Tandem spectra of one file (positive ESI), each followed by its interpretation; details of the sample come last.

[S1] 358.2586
moz=57.0343, RelativeIntensity=483, id=C3H5O+
moz=67.0551, RelativeIntensity=869, id=C5H7+
moz=69.0708, RelativeIntensity=629, id=C5H9+
moz=79.0549, RelativeIntensity=837, id=C6H7+
moz=81.0706, RelativeIntensity=975, id=C6H9+
moz=83.0862, RelativeIntensity=435, id=C6H11+
moz=93.0704, RelativeIntensity=1000, id=C7H9+
moz=95.0858, RelativeIntensity=744, id=C7H11+
moz=97.0654, RelativeIntensity=557, id=C6H9O+
moz=107.0860, RelativeIntensity=473, id=C8H11+
moz=109.0652, RelativeIntensity=471, id=C7H9O+
moz=121.1013, RelativeIntensity=655, id=C9H13+
moz=123.0806, RelativeIntensity=608, id=C8H11O+
moz=358.2598, RelativeIntensity=667, id=precursor
Call: C19H36NO5+; most likely C19H32O5 as [M+NH4]+. No structure assigned. Energy setting: 27.5.

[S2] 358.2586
moz=67.0551, RelativeIntensity=478, id=C5H7+
moz=69.0708, RelativeIntensity=417, id=C5H9+
moz=79.0550, RelativeIntensity=298, id=C6H7+
moz=81.0342, RelativeIntensity=381, id=C5H5O+
moz=81.0707, RelativeIntensity=524, id=C6H9+
moz=91.0547, RelativeIntensity=284, id=C7H7+
moz=93.0706, RelativeIntensity=504, id=C7H9+
moz=95.0498, RelativeIntensity=387, id=C6H7O+
moz=95.0860, RelativeIntensity=365, id=C7H11+
moz=97.0654, RelativeIntensity=1000, id=C6H9O+
moz=109.0653, RelativeIntensity=246, id=C7H9O+
moz=119.0859, RelativeIntensity=271, id=C9H11+
moz=121.1015, RelativeIntensity=285, id=C9H13+
moz=131.0857, RelativeIntensity=245, id=C10H11+
Call: C19H36NO5+; most likely C19H32O5 as [M+NH4]+. No structure assigned. Energy setting: 27.5.

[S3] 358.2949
moz=67.0551, RelativeIntensity=824, id=C5H7+
moz=71.0499, RelativeIntensity=775, id=C4H7O+
moz=79.0548, RelativeIntensity=375, id=C6H7+
moz=81.0706, RelativeIntensity=986, id=C6H9+
moz=83.0862, RelativeIntensity=369, id=C6H11+
moz=93.0705, RelativeIntensity=710, id=C7H9+
moz=95.0861, RelativeIntensity=565, id=C7H11+
moz=107.0860, RelativeIntensity=368, id=C8H11+
moz=109.1017, RelativeIntensity=1000, id=C8H13+
moz=129.0913, RelativeIntensity=361, id=C7H13O2+
moz=155.1433, RelativeIntensity=396, id=C10H19O+
moz=173.1175, RelativeIntensity=620, id=C9H17O3+ (loss of C11H23NO)
moz=187.1333, RelativeIntensity=606, id=C10H19O3+ (loss of C10H21NO)
moz=277.2171, RelativeIntensity=583, id=C18H29O2+ (loss of C2H11NO2)
Call: Ion formula C20H40NO4+; adduct and structure open. Energy setting: 27.5.

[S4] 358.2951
moz=62.0610, RelativeIntensity=1000, id=C2H8NO+
moz=67.0552, RelativeIntensity=153, id=C5H7+
moz=71.0862, RelativeIntensity=49, id=C5H11+
moz=79.0549, RelativeIntensity=75, id=C6H7+
moz=81.0706, RelativeIntensity=241, id=C6H9+
moz=83.0866, RelativeIntensity=46, id=C6H11+
moz=85.1015, RelativeIntensity=62, id=C6H13+
moz=93.0705, RelativeIntensity=58, id=C7H9+
moz=95.0860, RelativeIntensity=205, id=C7H11+
moz=105.0704, RelativeIntensity=68, id=C8H9+
moz=107.0861, RelativeIntensity=61, id=C8H11+
moz=322.2744, RelativeIntensity=662, id=C20H36NO2+ (loss of 2 H2O)
moz=340.2834, RelativeIntensity=349
moz=358.2937, RelativeIntensity=187, id=precursor
Call: Ion formula C20H40NO4+; adduct and structure open. Likely class: Organonitrogen compounds. Energy setting: 27.5.

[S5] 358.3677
moz=57.0709, RelativeIntensity=36, id=C4H9+
moz=70.0660, RelativeIntensity=48
moz=71.0862, RelativeIntensity=24, id=C5H11+
moz=85.1017, RelativeIntensity=12, id=C6H13+
moz=88.0763, RelativeIntensity=122
moz=102.0918, RelativeIntensity=34
moz=106.0867, RelativeIntensity=103
moz=314.3408, RelativeIntensity=12
moz=340.3570, RelativeIntensity=94, id=C22H46NO+ (loss of H2O)
moz=358.3677, RelativeIntensity=1000, id=precursor
Call: Ion formula C22H48NO2+; adduct and structure open. Energy setting: 27.5.

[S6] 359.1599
moz=81.0706, RelativeIntensity=151
moz=109.0652, RelativeIntensity=184, id=C7H9O+
moz=130.0653, RelativeIntensity=125, id=C9H8N+
moz=132.0809, RelativeIntensity=101, id=C9H10N+
moz=137.0598, RelativeIntensity=347
moz=146.0599, RelativeIntensity=191, id=C9H8NO+
moz=159.0917, RelativeIntensity=1000, id=C10H11N2+
moz=185.0708, RelativeIntensity=108
moz=188.0706, RelativeIntensity=519, id=C11H10NO2+ (loss of C8H13NO3)
moz=295.1440, RelativeIntensity=205, id=C18H19N2O2+ (loss of CH2O2 + H2O)
moz=313.1544, RelativeIntensity=546, id=C18H21N2O3+ (loss of CH2O2)
moz=323.1390, RelativeIntensity=133, id=C19H19N2O3+ (loss of 2 H2O)
moz=341.1494, RelativeIntensity=195, id=C19H21N2O4+ (loss of H2O)
moz=359.1609, RelativeIntensity=103, id=precursor
Call: Level 3: related to the [M+H]+ ion of 2-(3-carboxypropanoylamino)-3-indol-3-ylpropanoic acid, O=C(O)CCC(=O)NC(Cc1c[nH]c2ccccc12)C(=O)O, with +C4H6 (+54.0470 Da). Likely C19H22N2O5, observed as [M+H]+. The scaffold is a hypothesis. Energy setting: 27.5.

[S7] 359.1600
moz=81.0707, RelativeIntensity=151
moz=93.0705, RelativeIntensity=87
moz=109.0652, RelativeIntensity=238, id=C7H9O+
moz=130.0652, RelativeIntensity=129, id=C9H8N+
moz=137.0598, RelativeIntensity=328
moz=146.0602, RelativeIntensity=215, id=C9H8NO+
moz=159.0917, RelativeIntensity=1000, id=C10H11N2+
moz=188.0706, RelativeIntensity=732, id=C11H10NO2+ (loss of C8H13NO3)
moz=205.0973, RelativeIntensity=185, id=C11H13N2O2+ (loss of C8H10O3)
moz=295.1444, RelativeIntensity=115, id=C18H19N2O2+ (loss of CH2O2 + H2O)
moz=313.1546, RelativeIntensity=489, id=C18H21N2O3+ (loss of CH2O2)
moz=323.1396, RelativeIntensity=133, id=C19H19N2O3+ (loss of 2 H2O)
moz=341.1502, RelativeIntensity=178, id=C19H21N2O4+ (loss of H2O)
moz=359.1598, RelativeIntensity=140, id=precursor
Call: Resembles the [M+H]+ spectrum of 2-(3-carboxypropanoylamino)-3-indol-3-ylpropanoic acid (O=C(O)CCC(=O)NC(Cc1c[nH]c2ccccc12)C(=O)O, m/z 305.1132); the precursor differs by +C4H6. Formula C19H22N2O5, [M+H]+. The scaffold is a hypothesis. Energy setting: 27.5.

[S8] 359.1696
moz=69.0342, RelativeIntensity=24
moz=85.0291, RelativeIntensity=82, id=C4H5O2+
moz=86.0971, RelativeIntensity=50
moz=107.0859, RelativeIntensity=208, id=C8H11+
moz=119.0859, RelativeIntensity=25
moz=121.1013, RelativeIntensity=40, id=C9H13+
moz=133.1014, RelativeIntensity=96, id=C10H13+
moz=149.0961, RelativeIntensity=33
moz=151.1117, RelativeIntensity=75, id=C10H15O+
moz=161.0962, RelativeIntensity=41, id=C11H13O+ (loss of C6H14O7)
moz=167.1066, RelativeIntensity=172, id=C10H15O2+ (loss of C7H12O6)
moz=179.1066, RelativeIntensity=199, id=C11H15O2+ (loss of C6H12O6)
moz=197.1172, RelativeIntensity=1000, id=C11H17O3+ (loss of C6H10O5)
moz=359.1678, RelativeIntensity=40, id=precursor
Call: C17H27O8+; most likely C17H26O8 as [M+H]+. No structure assigned. Energy setting: 27.5.

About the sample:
Study organism: Astragalus membranaceus
Acquired on: Q Exactive
Study: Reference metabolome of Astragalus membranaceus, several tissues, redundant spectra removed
